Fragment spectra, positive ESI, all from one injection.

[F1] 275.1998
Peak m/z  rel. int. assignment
275.2001  999       C18H27O2+ (precursor)
105.0699  276       C8H9+
133.1012  266       C10H13+
119.0856  253       C9H11+
147.1168  251       C11H15+
159.1170  174       C12H15+
91.0543   160       C7H7+
257.1900  140       C18H25O+ (H2O lost)
145.1012  134       C11H13+
81.0701   126       C6H9+
Interpretation: The ion is C18H27O2+. Class: Fatty Acyls. Estimated probability 1.00. Observed at 4.6 min.

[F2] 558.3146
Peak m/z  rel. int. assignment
104.1070  999       C5H14NO+
499.2430  315       C23H41NaO8P+ (C3H9N lost)
86.0965   189       C5H12N+
375.2506  141
146.9818  122       C2H5NaO4P+
500.2460  78
558.3181  47        C26H50NNaO8P+ (precursor)
105.1103  43
184.0730  33
Interpretation: Likely formula C26H50NO8P ([M+Na]+, ion C26H50NNaO8P+). Class: Glycerophospholipids. Estimated probability 0.98. Observed at 4.6 min.

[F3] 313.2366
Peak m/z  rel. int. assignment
95.0855   999       C7H11+
81.0700   906       C6H9+
121.1011  736       C9H13+
107.0855  698       C8H11+
93.0699   697       C7H9+
135.1167  573       C10H15+
67.0546   569       C5H7+
277.2156  558       C18H29O2+ (2 H2O lost)
173.1324  498
71.0494   442       C4H7O+
Interpretation: The ion is C18H33O4+. Estimated probability 1.00. Observed at 4.6 min.

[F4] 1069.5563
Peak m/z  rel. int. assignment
145.0494  999       C6H9O4+
85.0285   964       C4H5O2+
423.3618  824       C30H47O+
127.0389  614       C6H7O3+
141.0181  417       C6H5O4+
95.0855   408       C7H11+
109.1011  337       C8H13+
201.1635  335       C15H21+
203.1793  304       C15H23+
71.0494   294       C4H7O+
Interpretation: [M+H]+ of C54H84O21: Soyasaponin bg, CC1=C(O)C(=O)CC(OC2CC(C)(C)CC3C4=CCC5C6(C)CCC(OC7OC(C(=O)O)C(O)C(O)C7OC7OC(CO)C(O)C(O)C7OC7OC(C)C(O)C(O)C7O)C(C)(CO)C6CCC5(C)C4(C)CCC23C)O1, or an isomer much like it. Estimated probability 0.90. Observed at 4.6 min.
Candidates, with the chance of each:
Soyasaponin bg, CC1=C(O)C(=O)CC(OC2CC(C)(C)CC3C4=CCC5C6(C)CCC(OC7OC(C(=O)O)C(O)C(O)C7OC7OC(CO)C(O)C(O)C7OC7OC(C)C(O)C(O)C7O)C(C)(CO)C6CCC5(C)C4(C)CCC23C)O1 as [M+H]+: 22%
Primulic acid, CC1OC(OC2C(OC3CCC4(C)C(CCC5(C)C4CC=C4C6CC(C)(C)CCC6(CO)C(O)CC45C)C3(C)C)OC(C(=O)O)C(OC3OC(COC4OC(CO)C(O)C(O)C4O)C(O)C(O)C3O)C2O)C(O)C(O)C1O as [M+H-2H2O]+: 3%
something else: 75%

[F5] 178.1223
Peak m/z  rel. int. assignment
178.1226  999       C11H16NO+ (precursor)
119.0492  458       C8H7O+ (C3H9N lost)
58.0656   198       C3H8N+
91.0543   120       C7H7+ (C4H9NO lost)
120.0525  42
81.0700   21        C6H9+ (C5H7NO lost)
59.0734   19
95.0855   17
145.0284  16
Interpretation: The ion is C11H16NO+. Class: Benzene and substituted derivatives. Estimated probability 1.00. Observed at 4.7 min.
Candidates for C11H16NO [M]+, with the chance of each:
(3-formylphenyl)methyl-trimethylazanium, C[N+](C)(C)Cc1cccc(C=O)c1: 34%
(2-formylphenyl)methyl-trimethylazanium, C[N+](C)(C)Cc1ccccc1C=O: 27%
trimethyl(phenacyl)azanium, C[N+](C)(C)CC(=O)c1ccccc1: 16%
(4-formylphenyl)methyl-trimethylazanium, C[N+](C)(C)Cc1ccc(C=O)cc1: 4%
something else: 19%

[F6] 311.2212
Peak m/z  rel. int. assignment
81.0700   999       C6H9+
275.2003  995       C18H27O2+ (2 H2O lost)
109.0648  852       C7H9O+
293.2104  692       C18H29O3+ (H2O lost)
95.0855   629       C7H11+
133.1010  546       C10H13+
119.0856  484       C9H11+
107.0855  452       C8H11+
93.0699   423       C7H9+
67.0546   400       C5H7+
Interpretation: The ion is C18H31O4+. Estimated probability 1.00. Observed at 4.7 min.

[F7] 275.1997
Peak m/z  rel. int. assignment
275.2001  999       C18H27O2+ (precursor)
133.1011  466       C10H13+
119.0855  392       C9H11+
105.0699  388       C8H9+
147.1167  335       C11H15+
159.1169  233       C12H15+
91.0542   230       C7H7+
81.0701   219       C6H9+
173.1325  193       C13H17+
95.0856   183       C7H11+
Interpretation: The ion is C18H27O2+. Class: Fatty Acyls. Estimated probability 1.00. Observed at 4.7 min.

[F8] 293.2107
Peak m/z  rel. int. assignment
275.1999  999       C18H27O2+ (H2O lost)
293.2101  591       C18H29O3+ (precursor)
81.0700   536       C6H9+
107.0855  474       C8H11+
93.0699   444       C7H9+
95.0855   392       C7H11+
137.0961  392       C9H13O+
119.0856  351       C9H11+
121.1012  346       C9H13+
133.1011  332       C10H13+
Interpretation: Formula only (level 4): ion C18H29O3+; adduct uncertain. May be an in-source fragment of F6. Observed at 4.8 min.

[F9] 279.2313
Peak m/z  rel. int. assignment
81.0700   999       C6H9+
95.0855   849       C7H11+
67.0546   620       C5H7+
279.2310  584       C18H31O2+ (precursor)
109.1012  351       C8H13+
71.0858   283       C5H11+
107.0855  224       C8H11+
93.0698   220       C7H9+
123.1166  219       C9H15+
121.1012  206       C9H13+
Interpretation: The ion is C18H31O2+. Class: Fatty Acyls. Estimated probability 1.00. Observed at 4.8 min.

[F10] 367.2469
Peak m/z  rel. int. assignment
367.2455  999       C21H35O5+ (precursor)
81.0701   159       C6H9+
293.2105  148
95.0855   127       C7H11+
93.0698   115       C7H9+
107.0856  111       C8H11+
67.0546   109       C5H7+
109.1012  104       C8H13+
121.1012  102       C9H13+
71.0859   98
Interpretation: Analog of MG 18:3; mass difference +13.9793, +O -H2. 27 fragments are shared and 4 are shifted. Formula C21H34O5, [M+H]+. Probably CH2 oxidized to a carbonyl; the site is not known. The formula is firmer than the structure. Observed at 4.8 min.

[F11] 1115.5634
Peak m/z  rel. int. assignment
423.3620  999       C30H47O+
85.0285   623       C4H5O2+
141.0181  434       C6H5O4+
95.0855   411       C7H11+
109.1012  351       C8H13+
203.1794  330       C15H23+
217.1951  305       C16H25+
201.1636  286       C15H21+
405.3516  274       C30H45+
424.3654  265
Interpretation: The ion is C55H87O23+. Estimated probability 0.92. Observed at 4.8 min.

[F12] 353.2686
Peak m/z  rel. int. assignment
261.2209  999       C18H29O+ (C3H8O3 lost)
81.0700   746       C6H9+
95.0855   727       C7H11+
67.0546   523       C5H7+
93.0699   502       C7H9+
121.1011  483       C9H13+
135.1167  451       C10H15+
109.1012  435       C8H13+
107.0855  418       C8H11+
243.2105  378       C18H27+
Interpretation: The ion is C21H37O4+. Class: Fatty Acyls. Estimated probability 1.00. Observed at 4.9 min.

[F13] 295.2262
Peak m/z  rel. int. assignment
277.2157  999       C18H29O2+ (H2O lost)
81.0700   750       C6H9+
67.0546   676       C5H7+
93.0699   626       C7H9+
71.0858   577       C5H11+
95.0855   549       C7H11+
107.0855  466       C8H11+
99.0804   445       C6H11O+
97.1012   431       C7H13+
295.2260  420       C18H31O3+ (precursor)
Interpretation: The ion is C18H31O3+. Estimated probability 1.00. Observed at 4.9 min.

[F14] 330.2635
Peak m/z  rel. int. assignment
81.0700   999       C6H9+
67.0546   913       C5H7+
109.1012  807       C8H13+
173.1173  784       C9H17O3+
93.0699   661       C7H9+
95.0855   606       C7H11+
277.2158  572       C18H29O2+ (2 H2O + NH3 lost)
313.2191  563
69.0702   459       C5H9+
107.0855  423       C8H11+
Interpretation: Likely formula C18H32O4 ([M+NH4]+, ion C18H36NO4+). Estimated probability 0.98. Observed at 4.9 min.

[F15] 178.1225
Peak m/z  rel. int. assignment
178.1226  999       C11H16NO+ (precursor)
119.0491  449       C8H7O+ (C3H9N lost)
58.0656   198       C3H8N+
91.0542   106       C7H7+ (C4H9NO lost)
120.0525  40
59.0734   16
95.0857   14
81.0700   14
Interpretation: The ion is C11H16NO+. Class: Benzene and substituted derivatives. Estimated probability 1.00. Observed at 5.0 min.
Candidates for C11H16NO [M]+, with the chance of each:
(3-formylphenyl)methyl-trimethylazanium, C[N+](C)(C)Cc1cccc(C=O)c1: 34%
(2-formylphenyl)methyl-trimethylazanium, C[N+](C)(C)Cc1ccccc1C=O: 27%
trimethyl(phenacyl)azanium, C[N+](C)(C)CC(=O)c1ccccc1: 16%
(4-formylphenyl)methyl-trimethylazanium, C[N+](C)(C)Cc1ccc(C=O)cc1: 4%
something else: 19%

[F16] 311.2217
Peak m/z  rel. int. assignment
293.2108  999       C18H29O3+ (H2O lost)
111.0804  786       C7H11O+
227.0703  744
95.0855   453       C7H11+
112.0759  387
169.0649  383
69.0702   368       C5H9+
81.0700   361       C6H9+
275.2002  355       C18H27O2+ (2 H2O lost)
83.0857   342       C6H11+
Interpretation: The ion is C18H31O4+. Estimated probability 1.00. Observed at 5.0 min.

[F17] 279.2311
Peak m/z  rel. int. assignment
81.0700   999       C6H9+
95.0855   974       C7H11+
67.0546   734       C5H7+
109.1012  482       C8H13+
123.1167  305       C9H15+
279.2313  303       C18H31O2+ (precursor)
137.1324  155       C10H17+
69.0702   128       C5H9+
93.0699   118       C7H9+
121.1011  114       C9H13+
Interpretation: The ion is C18H31O2+. Class: Fatty Acyls. Estimated probability 1.00. Observed at 5.1 min.

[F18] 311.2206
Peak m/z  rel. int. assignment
125.0960  999       C8H13O+
293.2103  723       C18H29O3+ (H2O lost)
55.0183   469       C3H3O+
275.2000  379       C18H27O2+ (2 H2O lost)
81.0700   378       C6H9+
95.0855   331       C7H11+
67.0545   308       C5H7+
55.0547   299       C4H7+
109.1012  276       C8H13+
151.1117  270       C10H15O+
Interpretation: The ion is C18H31O4+. Estimated probability 1.00. Observed at 5.1 min.

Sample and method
Organism or sample type: Mus musculus
Instrument: Q Exactive
Preparation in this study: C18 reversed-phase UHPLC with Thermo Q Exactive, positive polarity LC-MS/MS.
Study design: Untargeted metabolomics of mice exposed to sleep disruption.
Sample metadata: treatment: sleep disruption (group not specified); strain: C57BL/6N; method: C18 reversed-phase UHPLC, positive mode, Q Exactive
Title: ONR MouseStudy
